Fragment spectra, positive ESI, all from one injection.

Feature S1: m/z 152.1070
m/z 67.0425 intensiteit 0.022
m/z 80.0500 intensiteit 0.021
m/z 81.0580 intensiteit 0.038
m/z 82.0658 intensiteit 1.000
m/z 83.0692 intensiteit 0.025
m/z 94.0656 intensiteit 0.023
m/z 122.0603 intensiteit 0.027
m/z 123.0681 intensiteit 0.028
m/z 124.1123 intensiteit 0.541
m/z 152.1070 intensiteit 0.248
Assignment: Likely formula C9H13NO ([M+H]+, ion C9H14NO+). Energy setting: 27.5.
Peak assignments: m/z 152.1070 C9H14NO+ (precursor); m/z 124.1123 C8H14N+ (CO lost); m/z 82.0658 C5H8N+ (C4H6O lost)

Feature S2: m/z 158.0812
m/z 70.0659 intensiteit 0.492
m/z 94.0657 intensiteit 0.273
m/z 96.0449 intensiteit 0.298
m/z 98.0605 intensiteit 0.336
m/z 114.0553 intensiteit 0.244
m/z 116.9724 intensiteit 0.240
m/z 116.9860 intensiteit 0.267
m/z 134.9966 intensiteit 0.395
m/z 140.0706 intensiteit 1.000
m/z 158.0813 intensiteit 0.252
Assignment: Ion formula C7H12NO3+; adduct and structure open. Energy setting: 27.5.
Peak assignments: m/z 158.0813 C7H12NO3+ (precursor); m/z 140.0706 C7H10NO2+ (H2O lost); m/z 114.0553 C5H8NO2+ (C2H4O lost); m/z 98.0605 C5H8NO+ (C2H4O2 lost); m/z 96.0449 C5H6NO+ (C2H6O2 lost); m/z 94.0657 C6H8N+ (CH2O2 + H2O lost); m/z 70.0659 C4H8N+ (C3H4O3 lost)

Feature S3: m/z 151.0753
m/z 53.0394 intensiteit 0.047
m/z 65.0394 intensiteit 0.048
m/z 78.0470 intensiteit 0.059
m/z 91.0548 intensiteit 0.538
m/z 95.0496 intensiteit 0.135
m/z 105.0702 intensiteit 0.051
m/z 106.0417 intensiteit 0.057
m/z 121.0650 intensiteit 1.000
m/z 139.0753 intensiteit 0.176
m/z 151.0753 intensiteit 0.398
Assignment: Ion formula C9H11O2+; adduct and structure open. Energy setting: 27.5.
Peak assignments: m/z 121.0650 C8H9O+ (CH2O lost); m/z 105.0702 C8H9+ (CH2O2 lost); m/z 95.0496 C6H7O+ (C3H4O lost); m/z 91.0548 C7H7+ (C2H4O2 lost); m/z 65.0394 C5H5+ (C4H6O2 lost); m/z 53.0394 C4H5+ (C5H6O2 lost)

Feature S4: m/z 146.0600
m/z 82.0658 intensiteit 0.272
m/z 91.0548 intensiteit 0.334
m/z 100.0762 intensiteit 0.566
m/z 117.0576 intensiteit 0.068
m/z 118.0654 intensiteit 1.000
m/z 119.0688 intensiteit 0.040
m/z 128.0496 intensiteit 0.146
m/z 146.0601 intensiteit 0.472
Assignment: Ion formula C9H8NO+; adduct and structure open. Energy setting: 27.5.
Peak assignments: m/z 146.0601 C9H8NO+ (precursor); m/z 128.0496 C9H6N+ (H2O lost); m/z 118.0654 C8H8N+ (CO lost); m/z 91.0548 C7H7+ (C2HNO lost)

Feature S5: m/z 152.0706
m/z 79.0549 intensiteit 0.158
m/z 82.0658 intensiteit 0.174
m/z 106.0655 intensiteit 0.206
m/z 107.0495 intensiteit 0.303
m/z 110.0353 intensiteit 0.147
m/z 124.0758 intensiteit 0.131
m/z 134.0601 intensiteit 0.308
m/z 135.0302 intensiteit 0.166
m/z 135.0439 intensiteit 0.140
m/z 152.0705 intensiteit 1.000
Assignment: Ion formula C8H10NO2+; adduct and structure open. Energy setting: 27.5.
Peak assignments: m/z 152.0705 C8H10NO2+ (precursor); m/z 135.0439 C8H7O2+ (NH3 lost); m/z 134.0601 C8H8NO+ (H2O lost); m/z 124.0758 C7H10NO+ (CO lost); m/z 107.0495 C7H7O+ (CH3NO lost); m/z 106.0655 C7H8N+ (CH2O2 lost); m/z 82.0658 C5H8N+ (C3H2O2 lost); m/z 79.0549 C6H7+ (C2H3NO2 lost)

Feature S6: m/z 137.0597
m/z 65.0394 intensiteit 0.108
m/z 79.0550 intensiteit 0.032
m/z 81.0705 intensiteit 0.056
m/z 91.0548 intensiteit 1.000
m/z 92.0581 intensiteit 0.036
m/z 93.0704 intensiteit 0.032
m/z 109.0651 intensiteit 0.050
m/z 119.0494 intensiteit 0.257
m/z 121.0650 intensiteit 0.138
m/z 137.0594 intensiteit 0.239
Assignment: Likely formula C8H8O2 ([M+H]+, ion C8H9O2+). Energy setting: 27.5.
Peak assignments: m/z 137.0594 C8H9O2+ (precursor); m/z 119.0494 C8H7O+ (H2O lost); m/z 109.0651 C7H9O+ (CO lost); m/z 91.0548 C7H7+ (CH2O2 lost); m/z 81.0705 C6H9+ (C2O2 lost); m/z 65.0394 C5H5+ (C3H4O2 lost)
Ranked candidates for C8H8O2 [M+H]+: 3,4-Dihydroxystyrene, C=Cc1ccc(O)c(O)c1 (16%); 2-hydroxy-3-methylcyclohepta-2,4,6-trien-1-one, Cc1ccccc(=O)c1O (4%); 2'-Hydroxyacetophenone, CC(=O)c1ccccc1O (3%); Phenylacetic acid, O=C(O)Cc1ccccc1 (3%); none of these (74%)

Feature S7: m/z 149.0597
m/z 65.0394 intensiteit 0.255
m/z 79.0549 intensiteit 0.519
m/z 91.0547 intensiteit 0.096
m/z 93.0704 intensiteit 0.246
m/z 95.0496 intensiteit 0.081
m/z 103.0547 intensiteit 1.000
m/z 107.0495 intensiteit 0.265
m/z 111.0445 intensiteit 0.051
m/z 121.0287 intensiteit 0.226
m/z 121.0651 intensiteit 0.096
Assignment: Ion formula C9H9O2+; adduct and structure open. Energy setting: 27.5.
Peak assignments: m/z 121.0651 C8H9O+ (CO lost); m/z 121.0287 C7H5O2+ (C2H4 lost); m/z 111.0445 C6H7O2+ (C3H2 lost); m/z 107.0495 C7H7O+ (C2H2O lost); m/z 103.0547 C8H7+ (CH2O2 lost); m/z 95.0496 C6H7O+ (C3H2O lost); m/z 93.0704 C7H9+ (C2O2 lost); m/z 91.0547 C7H7+ (C2H2O2 lost); m/z 79.0549 C6H7+ (C3H2O2 lost); m/z 65.0394 C5H5+ (C4H4O2 lost)

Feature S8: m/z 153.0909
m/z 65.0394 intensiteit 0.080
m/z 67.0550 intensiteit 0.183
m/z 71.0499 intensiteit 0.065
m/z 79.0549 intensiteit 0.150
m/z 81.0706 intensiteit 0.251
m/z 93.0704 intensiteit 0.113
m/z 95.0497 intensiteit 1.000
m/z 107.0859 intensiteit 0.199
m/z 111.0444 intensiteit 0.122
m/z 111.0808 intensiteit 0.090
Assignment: Ion formula C9H13O2+; adduct and structure open. Energy setting: 27.5.
Peak assignments: m/z 111.0808 C7H11O+ (C2H2O lost); m/z 111.0444 C6H7O2+ (C3H6 lost); m/z 107.0859 C8H11+ (CH2O2 lost); m/z 95.0497 C6H7O+ (C3H6O lost); m/z 93.0704 C7H9+ (C2H4O2 lost); m/z 81.0706 C6H9+ (C3H4O2 lost); m/z 79.0549 C6H7+ (C3H6O2 lost); m/z 71.0499 C4H7O+ (C5H6O lost); m/z 67.0550 C5H7+ (C4H6O2 lost); m/z 65.0394 C5H5+ (C4H8O2 lost)

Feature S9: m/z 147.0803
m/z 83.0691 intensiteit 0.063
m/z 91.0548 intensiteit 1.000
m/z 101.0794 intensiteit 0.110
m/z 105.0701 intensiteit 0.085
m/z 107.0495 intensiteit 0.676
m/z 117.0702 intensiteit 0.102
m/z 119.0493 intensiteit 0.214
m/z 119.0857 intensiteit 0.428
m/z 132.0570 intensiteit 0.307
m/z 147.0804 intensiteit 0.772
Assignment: Ion formula C10H11O+; adduct and structure open. Energy setting: 27.5.
Peak assignments: m/z 147.0804 C10H11O+ (precursor); m/z 132.0570 C9H8O+•; m/z 119.0857 C9H11+ (CO lost); m/z 119.0493 C8H7O+ (C2H4 lost); m/z 117.0702 C9H9+ (CH2O lost); m/z 107.0495 C7H7O+ (C3H4 lost); m/z 105.0701 C8H9+ (C2H2O lost); m/z 91.0548 C7H7+ (C3H4O lost)

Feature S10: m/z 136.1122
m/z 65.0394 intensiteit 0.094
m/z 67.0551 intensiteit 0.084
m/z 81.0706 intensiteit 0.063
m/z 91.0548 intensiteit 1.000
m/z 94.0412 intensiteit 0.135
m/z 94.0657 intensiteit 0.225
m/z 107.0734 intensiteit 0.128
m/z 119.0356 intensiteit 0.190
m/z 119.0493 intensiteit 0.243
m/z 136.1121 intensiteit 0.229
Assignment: Ion formula C9H14N+; adduct and structure open. Energy setting: 27.5.
Peak assignments: m/z 136.1121 C9H14N+ (precursor); m/z 107.0734 C7H9N+•; m/z 94.0657 C6H8N+ (C3H6 lost); m/z 91.0548 C7H7+ (C2H7N lost); m/z 81.0706 C6H9+ (C3H5N lost); m/z 67.0551 C5H7+ (C4H7N lost); m/z 65.0394 C5H5+ (C4H9N lost)

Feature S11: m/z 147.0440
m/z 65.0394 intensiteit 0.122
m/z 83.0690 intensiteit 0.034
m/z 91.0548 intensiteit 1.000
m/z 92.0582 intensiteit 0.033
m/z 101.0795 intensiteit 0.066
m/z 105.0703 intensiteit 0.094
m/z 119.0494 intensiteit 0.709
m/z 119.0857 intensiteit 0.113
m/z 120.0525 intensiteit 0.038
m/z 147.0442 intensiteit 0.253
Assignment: Ion formula C9H7O2+; adduct and structure open. Energy setting: 27.5.
Peak assignments: m/z 147.0442 C9H7O2+ (precursor); m/z 119.0494 C8H7O+ (CO lost); m/z 91.0548 C7H7+ (C2O2 lost); m/z 65.0394 C5H5+ (C4H2O2 lost)

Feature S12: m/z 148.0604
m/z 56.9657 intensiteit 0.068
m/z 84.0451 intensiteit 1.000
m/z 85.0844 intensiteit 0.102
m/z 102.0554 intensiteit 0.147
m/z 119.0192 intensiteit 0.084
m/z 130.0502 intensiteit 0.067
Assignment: glutamic acid, NC(CCC(=O)O)C(=O)O; C5H9NO4, [M+H]+. No standard was run. Energy setting: 27.5.
Peak assignments: m/z 130.0502 C5H8NO3+ (H2O lost); m/z 102.0554 C4H8NO2+ (CH2O2 lost); m/z 84.0451 C4H6NO+ (CH2O2 + H2O lost)
Ranked candidates for C5H9NO4 [M+H]+: glutamic acid, NC(CCC(=O)O)C(=O)O (91%); none of these (9%)

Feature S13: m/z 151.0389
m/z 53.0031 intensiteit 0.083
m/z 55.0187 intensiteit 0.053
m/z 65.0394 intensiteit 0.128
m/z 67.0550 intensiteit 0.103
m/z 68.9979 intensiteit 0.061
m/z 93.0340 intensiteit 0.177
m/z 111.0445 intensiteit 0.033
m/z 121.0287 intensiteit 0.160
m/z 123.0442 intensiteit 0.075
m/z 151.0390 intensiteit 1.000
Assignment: Ion formula C8H7O3+; adduct and structure open. Energy setting: 27.5.
Peak assignments: m/z 151.0390 C8H7O3+ (precursor); m/z 123.0442 C7H7O2+ (CO lost); m/z 121.0287 C7H5O2+ (CH2O lost); m/z 93.0340 C6H5O+ (C2H2O2 lost); m/z 68.9979 C3HO2+ (C5H6O lost); m/z 67.0550 C5H7+ (C3O3 lost); m/z 65.0394 C5H5+ (C3H2O3 lost); m/z 55.0187 C3H3O+ (C5H4O2 lost); m/z 53.0031 C3HO+ (C5H6O2 lost)

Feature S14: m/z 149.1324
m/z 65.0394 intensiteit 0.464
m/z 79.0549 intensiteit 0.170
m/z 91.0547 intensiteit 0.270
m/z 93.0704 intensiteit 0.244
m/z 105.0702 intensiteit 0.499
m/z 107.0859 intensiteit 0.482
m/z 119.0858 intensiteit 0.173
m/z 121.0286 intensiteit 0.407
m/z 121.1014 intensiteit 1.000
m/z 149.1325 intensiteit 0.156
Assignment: Ion formula C11H17+; adduct and structure open. Energy setting: 27.5.
Peak assignments: m/z 149.1325 C11H17+ (precursor); m/z 121.1014 C9H13+ (C2H4 lost); m/z 119.0858 C9H11+ (C2H6 lost); m/z 107.0859 C8H11+ (C3H6 lost); m/z 105.0702 C8H9+ (C3H8 lost); m/z 93.0704 C7H9+ (C4H8 lost); m/z 91.0547 C7H7+ (C4H10 lost); m/z 79.0549 C6H7+ (C5H10 lost); m/z 65.0394 C5H5+ (C6H12 lost)

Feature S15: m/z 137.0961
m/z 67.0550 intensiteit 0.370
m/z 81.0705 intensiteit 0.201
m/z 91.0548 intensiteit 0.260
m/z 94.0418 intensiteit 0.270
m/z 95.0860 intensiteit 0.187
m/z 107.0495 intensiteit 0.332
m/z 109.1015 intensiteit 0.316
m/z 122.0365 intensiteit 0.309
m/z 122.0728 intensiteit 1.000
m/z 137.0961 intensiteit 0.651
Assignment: Likely formula C9H12O ([M+H]+, ion C9H13O+). Energy setting: 27.5.
Peak assignments: m/z 137.0961 C9H13O+ (precursor); m/z 122.0728 C8H10O+•; m/z 109.1015 C8H13+ (CO lost); m/z 107.0495 C7H7O+ (C2H6 lost); m/z 95.0860 C7H11+ (C2H2O lost); m/z 94.0418 C6H6O+•; m/z 91.0548 C7H7+ (C2H6O lost); m/z 81.0705 C6H9+ (C3H4O lost); m/z 67.0550 C5H7+ (C4H6O lost)
Ranked candidates for C9H12O [M+H]+: Mesitol, Cc1cc(C)c(O)c(C)c1 (40%); 2,4,4-trimethylcyclohexa-2,5-dien-1-one, CC1=CC(C)(C)C=CC1=O (20%); 2,3,6-Trimethylphenol, Cc1ccc(C)c(O)c1C (6%); 3,4,5-trimethylphenol, Cc1cc(O)cc(C)c1C (5%); 2,3,5-trimethylphenol, Cc1cc(C)c(C)c(O)c1 (4%); none of these (25%)

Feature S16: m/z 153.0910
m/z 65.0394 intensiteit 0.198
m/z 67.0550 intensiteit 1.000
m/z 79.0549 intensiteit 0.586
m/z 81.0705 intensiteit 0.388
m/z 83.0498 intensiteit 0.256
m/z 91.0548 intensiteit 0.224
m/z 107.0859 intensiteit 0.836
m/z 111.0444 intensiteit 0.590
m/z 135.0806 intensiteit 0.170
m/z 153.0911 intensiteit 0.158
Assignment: Ion formula C9H13O2+; adduct and structure open. Energy setting: 27.5.
Peak assignments: m/z 153.0911 C9H13O2+ (precursor); m/z 135.0806 C9H11O+ (H2O lost); m/z 111.0444 C6H7O2+ (C3H6 lost); m/z 107.0859 C8H11+ (CH2O2 lost); m/z 91.0548 C7H7+ (C2H6O2 lost); m/z 83.0498 C5H7O+ (C4H6O lost); m/z 81.0705 C6H9+ (C3H4O2 lost); m/z 79.0549 C6H7+ (C3H6O2 lost); m/z 67.0550 C5H7+ (C4H6O2 lost); m/z 65.0394 C5H5+ (C4H8O2 lost)

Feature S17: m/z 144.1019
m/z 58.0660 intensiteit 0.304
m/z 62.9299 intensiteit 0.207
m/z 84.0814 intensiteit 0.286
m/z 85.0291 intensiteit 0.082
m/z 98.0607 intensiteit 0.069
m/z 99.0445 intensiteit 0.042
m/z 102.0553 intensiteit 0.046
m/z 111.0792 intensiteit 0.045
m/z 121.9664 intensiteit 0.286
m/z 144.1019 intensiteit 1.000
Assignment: Ion formula C7H14NO2+; adduct and structure open. Energy setting: 27.5.
Peak assignments: m/z 144.1019 C7H14NO2+ (precursor); m/z 102.0553 C4H8NO2+ (C3H6 lost); m/z 99.0445 C5H7O2+ (C2H7N lost); m/z 98.0607 C5H8NO+ (C2H6O lost); m/z 85.0291 C4H5O2+ (C3H9N lost); m/z 84.0814 C5H10N+ (C2H4O2 lost); m/z 58.0660 C3H8N+ (C4H6O2 lost)

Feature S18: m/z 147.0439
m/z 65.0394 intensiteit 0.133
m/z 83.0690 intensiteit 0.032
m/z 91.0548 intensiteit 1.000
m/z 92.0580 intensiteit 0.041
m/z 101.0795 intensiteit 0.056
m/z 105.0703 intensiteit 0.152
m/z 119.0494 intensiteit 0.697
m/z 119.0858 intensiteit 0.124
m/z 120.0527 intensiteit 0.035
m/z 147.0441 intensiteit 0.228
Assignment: Ion formula C9H7O2+; adduct and structure open. Energy setting: 27.5.
Peak assignments: m/z 147.0441 C9H7O2+ (precursor); m/z 119.0494 C8H7O+ (CO lost); m/z 91.0548 C7H7+ (C2O2 lost); m/z 65.0394 C5H5+ (C4H2O2 lost)

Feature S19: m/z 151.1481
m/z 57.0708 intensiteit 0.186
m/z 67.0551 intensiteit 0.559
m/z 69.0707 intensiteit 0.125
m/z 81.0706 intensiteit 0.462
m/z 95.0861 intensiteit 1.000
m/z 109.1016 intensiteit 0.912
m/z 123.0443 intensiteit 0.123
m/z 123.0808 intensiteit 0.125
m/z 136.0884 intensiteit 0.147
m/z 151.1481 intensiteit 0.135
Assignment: Ion formula C11H19+; adduct and structure open. Energy setting: 27.5.
Peak assignments: m/z 151.1481 C11H19+ (precursor); m/z 109.1016 C8H13+ (C3H6 lost); m/z 95.0861 C7H11+ (C4H8 lost); m/z 81.0706 C6H9+ (C5H10 lost); m/z 69.0707 C5H9+ (C6H10 lost); m/z 67.0551 C5H7+ (C6H12 lost); m/z 57.0708 C4H9+ (C7H10 lost)

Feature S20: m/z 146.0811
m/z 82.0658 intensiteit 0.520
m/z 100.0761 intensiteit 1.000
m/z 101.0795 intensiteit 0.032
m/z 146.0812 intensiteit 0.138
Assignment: Likely formula C6H11NO3 ([M+H]+, ion C6H12NO3+). Energy setting: 27.5.
Peak assignments: m/z 146.0812 C6H12NO3+ (precursor); m/z 100.0761 C5H10NO+ (CH2O2 lost); m/z 82.0658 C5H8N+ (CH2O2 + H2O lost)
Ranked candidates for C6H11NO3 [M+H]+: CN1CC(O)CC1C(=O)O (30%); O=C(O)C1CCC(O)CN1 (9%); none of these (61%)

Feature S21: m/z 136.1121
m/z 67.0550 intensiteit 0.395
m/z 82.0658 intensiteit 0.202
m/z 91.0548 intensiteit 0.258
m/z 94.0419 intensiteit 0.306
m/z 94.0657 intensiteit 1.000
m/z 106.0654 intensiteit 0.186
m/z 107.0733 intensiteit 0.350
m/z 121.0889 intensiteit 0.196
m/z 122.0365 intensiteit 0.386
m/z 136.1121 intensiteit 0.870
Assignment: Ion formula C9H14N+; adduct and structure open. Energy setting: 27.5.
Peak assignments: m/z 136.1121 C9H14N+ (precursor); m/z 121.0889 C8H11N+•; m/z 107.0733 C7H9N+•; m/z 106.0654 C7H8N+ (C2H6 lost); m/z 94.0657 C6H8N+ (C3H6 lost); m/z 91.0548 C7H7+ (C2H7N lost); m/z 82.0658 C5H8N+ (C4H6 lost); m/z 67.0550 C5H7+ (C4H7N lost)

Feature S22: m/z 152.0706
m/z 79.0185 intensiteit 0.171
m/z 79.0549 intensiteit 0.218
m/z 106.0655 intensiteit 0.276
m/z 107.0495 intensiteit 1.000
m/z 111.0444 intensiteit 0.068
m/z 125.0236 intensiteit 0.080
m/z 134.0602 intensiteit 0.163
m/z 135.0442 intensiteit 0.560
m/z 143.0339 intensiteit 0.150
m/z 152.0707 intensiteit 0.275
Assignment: Ion formula C8H10NO2+; adduct and structure open. Energy setting: 27.5.
Peak assignments: m/z 152.0707 C8H10NO2+ (precursor); m/z 135.0442 C8H7O2+ (NH3 lost); m/z 134.0602 C8H8NO+ (H2O lost); m/z 111.0444 C6H7O2+ (C2H3N lost); m/z 107.0495 C7H7O+ (CH3NO lost); m/z 106.0655 C7H8N+ (CH2O2 lost); m/z 79.0549 C6H7+ (C2H3NO2 lost); m/z 79.0185 C5H3O+ (C3H7NO lost)

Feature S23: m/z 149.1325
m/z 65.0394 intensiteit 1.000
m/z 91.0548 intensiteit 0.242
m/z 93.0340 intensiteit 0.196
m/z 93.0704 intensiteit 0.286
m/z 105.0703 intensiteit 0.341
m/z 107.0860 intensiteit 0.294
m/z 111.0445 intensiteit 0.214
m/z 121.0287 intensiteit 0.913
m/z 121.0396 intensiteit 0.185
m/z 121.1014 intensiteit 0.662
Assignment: Ion formula C11H17+; adduct and structure open. Energy setting: 27.5.
Peak assignments: m/z 121.1014 C9H13+ (C2H4 lost); m/z 107.0860 C8H11+ (C3H6 lost); m/z 105.0703 C8H9+ (C3H8 lost); m/z 93.0704 C7H9+ (C4H8 lost); m/z 91.0548 C7H7+ (C4H10 lost); m/z 65.0394 C5H5+ (C6H12 lost)

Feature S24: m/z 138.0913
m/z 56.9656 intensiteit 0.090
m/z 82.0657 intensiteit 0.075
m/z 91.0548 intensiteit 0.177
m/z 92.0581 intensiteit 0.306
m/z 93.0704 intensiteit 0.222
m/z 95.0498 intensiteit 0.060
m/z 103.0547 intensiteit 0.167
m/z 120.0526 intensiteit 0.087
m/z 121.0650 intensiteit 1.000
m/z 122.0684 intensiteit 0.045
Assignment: Ion formula C8H12NO+; adduct and structure open. Energy setting: 27.5.
Peak assignments: m/z 121.0650 C8H9O+ (NH3 lost); m/z 103.0547 C8H7+ (H2O + NH3 lost); m/z 95.0498 C6H7O+ (C2H5N lost); m/z 93.0704 C7H9+ (CH3NO lost); m/z 91.0548 C7H7+ (CH5NO lost); m/z 82.0657 C5H8N+ (C3H4O lost)

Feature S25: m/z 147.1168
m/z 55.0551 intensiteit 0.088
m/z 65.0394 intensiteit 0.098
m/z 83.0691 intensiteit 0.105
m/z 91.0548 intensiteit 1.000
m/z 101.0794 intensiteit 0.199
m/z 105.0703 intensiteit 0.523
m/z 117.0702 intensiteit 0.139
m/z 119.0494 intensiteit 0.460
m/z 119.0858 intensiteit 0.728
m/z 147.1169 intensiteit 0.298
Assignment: Ion formula C11H15+; adduct and structure open. Energy setting: 27.5.
Peak assignments: m/z 147.1169 C11H15+ (precursor); m/z 119.0858 C9H11+ (C2H4 lost); m/z 117.0702 C9H9+ (C2H6 lost); m/z 105.0703 C8H9+ (C3H6 lost); m/z 91.0548 C7H7+ (C4H8 lost); m/z 65.0394 C5H5+ (C6H10 lost); m/z 55.0551 C4H7+ (C7H8 lost)

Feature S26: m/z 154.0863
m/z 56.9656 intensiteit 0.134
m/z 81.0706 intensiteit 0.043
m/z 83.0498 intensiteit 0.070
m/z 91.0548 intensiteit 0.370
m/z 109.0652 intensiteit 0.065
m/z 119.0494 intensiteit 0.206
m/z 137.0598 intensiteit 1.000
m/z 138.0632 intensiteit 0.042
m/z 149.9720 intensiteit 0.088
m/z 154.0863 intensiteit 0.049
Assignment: Ion formula C8H12NO2+; adduct and structure open. Energy setting: 27.5.
Peak assignments: m/z 154.0863 C8H12NO2+ (precursor); m/z 137.0598 C8H9O2+ (NH3 lost); m/z 119.0494 C8H7O+ (H2O + NH3 lost); m/z 109.0652 C7H9O+ (CH3NO lost); m/z 91.0548 C7H7+ (CH5NO2 lost); m/z 83.0498 C5H7O+ (C3H5NO lost); m/z 81.0706 C6H9+ (C2H3NO2 lost)

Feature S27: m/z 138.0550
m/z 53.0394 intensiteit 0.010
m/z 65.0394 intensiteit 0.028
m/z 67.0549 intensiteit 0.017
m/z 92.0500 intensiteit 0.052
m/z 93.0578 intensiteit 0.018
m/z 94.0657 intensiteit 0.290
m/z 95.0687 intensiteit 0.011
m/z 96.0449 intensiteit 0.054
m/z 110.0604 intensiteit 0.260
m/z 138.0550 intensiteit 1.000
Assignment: Ion formula C7H8NO2+; adduct and structure open. Energy setting: 27.5.
Peak assignments: m/z 138.0550 C7H8NO2+ (precursor); m/z 110.0604 C6H8NO+ (CO lost); m/z 96.0449 C5H6NO+ (C2H2O lost); m/z 94.0657 C6H8N+ (CO2 lost); m/z 92.0500 C6H6N+ (CH2O2 lost); m/z 67.0549 C5H7+ (C2HNO2 lost); m/z 65.0394 C5H5+ (C2H3NO2 lost)

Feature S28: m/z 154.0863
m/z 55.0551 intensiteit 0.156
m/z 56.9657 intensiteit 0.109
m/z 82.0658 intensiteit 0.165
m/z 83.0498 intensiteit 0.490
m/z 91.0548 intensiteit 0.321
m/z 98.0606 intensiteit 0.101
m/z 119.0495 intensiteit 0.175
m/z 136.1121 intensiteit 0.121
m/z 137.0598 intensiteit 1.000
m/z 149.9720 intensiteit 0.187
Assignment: Likely formula C8H11NO2 ([M+H]+, ion C8H12NO2+). Energy setting: 27.5.
Peak assignments: m/z 137.0598 C8H9O2+ (NH3 lost); m/z 119.0495 C8H7O+ (H2O + NH3 lost); m/z 98.0606 C5H8NO+ (C3H4O lost); m/z 91.0548 C7H7+ (CH5NO2 lost); m/z 83.0498 C5H7O+ (C3H5NO lost); m/z 82.0658 C5H8N+ (C3H4O2 lost); m/z 55.0551 C4H7+ (C4H5NO2 lost)
Ranked candidates for C8H11NO2 [M+H]+: Dopamine, NCCc1ccc(O)c(O)c1 (46%); none of these (54%)

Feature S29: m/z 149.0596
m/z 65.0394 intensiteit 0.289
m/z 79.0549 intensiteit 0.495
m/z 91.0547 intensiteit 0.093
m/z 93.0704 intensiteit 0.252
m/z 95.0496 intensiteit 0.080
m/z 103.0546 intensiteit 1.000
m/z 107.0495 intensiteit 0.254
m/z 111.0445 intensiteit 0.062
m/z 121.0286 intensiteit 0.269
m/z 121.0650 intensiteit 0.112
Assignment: Ion formula C9H9O2+; adduct and structure open. Energy setting: 27.5.
Peak assignments: m/z 121.0650 C8H9O+ (CO lost); m/z 121.0286 C7H5O2+ (C2H4 lost); m/z 111.0445 C6H7O2+ (C3H2 lost); m/z 107.0495 C7H7O+ (C2H2O lost); m/z 103.0546 C8H7+ (CH2O2 lost); m/z 95.0496 C6H7O+ (C3H2O lost); m/z 93.0704 C7H9+ (C2O2 lost); m/z 91.0547 C7H7+ (C2H2O2 lost); m/z 79.0549 C6H7+ (C3H2O2 lost); m/z 65.0394 C5H5+ (C4H4O2 lost)

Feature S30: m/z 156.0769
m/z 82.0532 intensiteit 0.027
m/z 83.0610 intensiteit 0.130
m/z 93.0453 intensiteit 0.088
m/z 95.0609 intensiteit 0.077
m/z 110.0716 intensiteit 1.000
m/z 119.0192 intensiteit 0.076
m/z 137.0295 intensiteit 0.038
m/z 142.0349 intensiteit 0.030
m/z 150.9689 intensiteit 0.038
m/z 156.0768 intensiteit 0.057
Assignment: Neutral formula C6H9N3O2 ([M+H]+); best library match histidine, SMILES NC(Cc1cnc[nH]1)C(=O)O. Energy setting: 27.5.
Peak assignments: m/z 156.0768 C6H10N3O2+ (precursor); m/z 110.0716 C5H8N3+ histidine immonium; m/z 95.0609 C5H7N2+ (CH3NO2 lost); m/z 93.0453 C5H5N2+ (CH5NO2 lost); m/z 83.0610 C4H7N2+ (piece *Cc1cnc[nH]1)

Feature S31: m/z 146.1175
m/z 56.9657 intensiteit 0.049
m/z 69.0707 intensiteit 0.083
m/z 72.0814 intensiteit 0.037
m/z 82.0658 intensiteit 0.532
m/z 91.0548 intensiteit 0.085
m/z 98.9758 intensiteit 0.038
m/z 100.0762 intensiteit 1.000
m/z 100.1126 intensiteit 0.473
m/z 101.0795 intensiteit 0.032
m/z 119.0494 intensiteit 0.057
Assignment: Ion formula C7H16NO2+; adduct and structure open. Energy setting: 27.5.
Peak assignments: m/z 100.1126 C6H14N+ (CH2O2 lost); m/z 100.0762 C5H10NO+ (C2H6O lost); m/z 82.0658 C5H8N+ (C2H8O2 lost); m/z 69.0707 C5H9+ (C2H7NO2 lost)

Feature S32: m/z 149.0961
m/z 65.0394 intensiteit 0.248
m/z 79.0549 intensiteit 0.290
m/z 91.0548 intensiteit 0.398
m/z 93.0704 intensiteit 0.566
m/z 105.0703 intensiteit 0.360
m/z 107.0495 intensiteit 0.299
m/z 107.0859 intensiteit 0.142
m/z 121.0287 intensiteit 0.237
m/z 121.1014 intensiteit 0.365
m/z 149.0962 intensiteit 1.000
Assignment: Ion formula C10H13O+; adduct and structure open. Energy setting: 27.5.
Peak assignments: m/z 149.0962 C10H13O+ (precursor); m/z 121.1014 C9H13+ (CO lost); m/z 107.0859 C8H11+ (C2H2O lost); m/z 107.0495 C7H7O+ (C3H6 lost); m/z 105.0703 C8H9+ (C2H4O lost); m/z 93.0704 C7H9+ (C3H4O lost); m/z 91.0548 C7H7+ (C3H6O lost); m/z 79.0549 C6H7+ (C4H6O lost); m/z 65.0394 C5H5+ (C5H8O lost)

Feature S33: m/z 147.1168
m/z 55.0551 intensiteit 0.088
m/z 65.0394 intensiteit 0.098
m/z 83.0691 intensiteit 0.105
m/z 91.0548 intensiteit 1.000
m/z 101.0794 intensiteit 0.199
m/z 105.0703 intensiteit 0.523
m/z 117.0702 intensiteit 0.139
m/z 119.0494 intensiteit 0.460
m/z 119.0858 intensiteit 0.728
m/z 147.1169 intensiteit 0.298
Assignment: Ion formula C11H15+; adduct and structure open. Energy setting: 27.5.
Peak assignments: m/z 147.1169 C11H15+ (precursor); m/z 119.0858 C9H11+ (C2H4 lost); m/z 117.0702 C9H9+ (C2H6 lost); m/z 105.0703 C8H9+ (C3H6 lost); m/z 91.0548 C7H7+ (C4H8 lost); m/z 65.0394 C5H5+ (C6H10 lost); m/z 55.0551 C4H7+ (C7H8 lost)

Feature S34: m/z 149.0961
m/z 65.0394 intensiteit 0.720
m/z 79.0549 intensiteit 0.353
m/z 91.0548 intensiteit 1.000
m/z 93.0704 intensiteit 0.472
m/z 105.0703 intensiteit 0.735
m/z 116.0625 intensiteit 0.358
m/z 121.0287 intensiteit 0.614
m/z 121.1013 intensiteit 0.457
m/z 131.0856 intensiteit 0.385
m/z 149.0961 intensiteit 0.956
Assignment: Ion formula C10H13O+; adduct and structure open. Energy setting: 27.5.
Peak assignments: m/z 149.0961 C10H13O+ (precursor); m/z 131.0856 C10H11+ (H2O lost); m/z 121.1013 C9H13+ (CO lost); m/z 116.0625 C9H8+•; m/z 105.0703 C8H9+ (C2H4O lost); m/z 93.0704 C7H9+ (C3H4O lost); m/z 91.0548 C7H7+ (C3H6O lost); m/z 79.0549 C6H7+ (C4H6O lost); m/z 65.0394 C5H5+ (C5H8O lost)

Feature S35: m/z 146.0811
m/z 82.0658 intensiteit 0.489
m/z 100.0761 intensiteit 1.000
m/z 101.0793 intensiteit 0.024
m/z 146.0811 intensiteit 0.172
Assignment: Likely formula C6H11NO3 ([M+H]+, ion C6H12NO3+). Energy setting: 27.5.
Peak assignments: m/z 146.0811 C6H12NO3+ (precursor); m/z 100.0761 C5H10NO+ (CH2O2 lost); m/z 82.0658 C5H8N+ (CH2O2 + H2O lost)
Ranked candidates for C6H11NO3 [M+H]+: CN1CC(O)CC1C(=O)O (30%); O=C(O)C1CCC(O)CN1 (9%); none of these (61%)

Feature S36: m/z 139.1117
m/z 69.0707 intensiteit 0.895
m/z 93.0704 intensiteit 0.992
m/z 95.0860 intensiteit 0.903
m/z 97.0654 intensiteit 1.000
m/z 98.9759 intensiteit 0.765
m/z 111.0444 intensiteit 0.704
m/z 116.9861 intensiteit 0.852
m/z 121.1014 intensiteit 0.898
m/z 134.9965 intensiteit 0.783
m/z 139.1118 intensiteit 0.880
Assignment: Ion formula C9H15O+; adduct and structure open. Energy setting: 27.5.
Peak assignments: m/z 139.1118 C9H15O+ (precursor); m/z 121.1014 C9H13+ (H2O lost); m/z 97.0654 C6H9O+ (C3H6 lost); m/z 95.0860 C7H11+ (C2H4O lost); m/z 93.0704 C7H9+ (C2H6O lost); m/z 69.0707 C5H9+ (C4H6O lost)

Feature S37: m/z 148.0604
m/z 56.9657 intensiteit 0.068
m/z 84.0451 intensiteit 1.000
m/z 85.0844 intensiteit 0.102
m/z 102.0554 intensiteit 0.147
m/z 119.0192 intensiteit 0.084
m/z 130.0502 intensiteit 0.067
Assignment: glutamic acid, NC(CCC(=O)O)C(=O)O; C5H9NO4, [M+H]+. No standard was run. Energy setting: 27.5.
Peak assignments: m/z 130.0502 C5H8NO3+ (H2O lost); m/z 102.0554 C4H8NO2+ (CH2O2 lost); m/z 84.0451 C4H6NO+ (CH2O2 + H2O lost)
Ranked candidates for C5H9NO4 [M+H]+: glutamic acid, NC(CCC(=O)O)C(=O)O (91%); none of these (9%)

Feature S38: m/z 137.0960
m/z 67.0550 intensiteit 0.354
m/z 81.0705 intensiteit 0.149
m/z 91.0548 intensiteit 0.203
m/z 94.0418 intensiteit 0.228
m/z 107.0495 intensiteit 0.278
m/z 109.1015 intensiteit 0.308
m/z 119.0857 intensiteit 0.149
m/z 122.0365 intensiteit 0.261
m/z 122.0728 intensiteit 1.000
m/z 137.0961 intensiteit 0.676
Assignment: Likely formula C9H12O ([M+H]+, ion C9H13O+). Energy setting: 27.5.
Peak assignments: m/z 137.0961 C9H13O+ (precursor); m/z 122.0728 C8H10O+•; m/z 119.0857 C9H11+ (H2O lost); m/z 109.1015 C8H13+ (CO lost); m/z 107.0495 C7H7O+ (C2H6 lost); m/z 94.0418 C6H6O+•; m/z 91.0548 C7H7+ (C2H6O lost); m/z 81.0705 C6H9+ (C3H4O lost); m/z 67.0550 C5H7+ (C4H6O lost)
Ranked candidates for C9H12O [M+H]+: Mesitol, Cc1cc(C)c(O)c(C)c1 (40%); 2,4,4-trimethylcyclohexa-2,5-dien-1-one, CC1=CC(C)(C)C=CC1=O (20%); 2,3,6-Trimethylphenol, Cc1ccc(C)c(O)c1C (6%); 3,4,5-trimethylphenol, Cc1cc(O)cc(C)c1C (5%); 2,3,5-trimethylphenol, Cc1cc(C)c(C)c(O)c1 (4%); none of these (25%)

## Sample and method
Source given for the study: Indigofera bungeana
Instrument: Q Exactive
Title: Reference metabolome of Indigofera bungeana, several tissues, redundant spectra removed
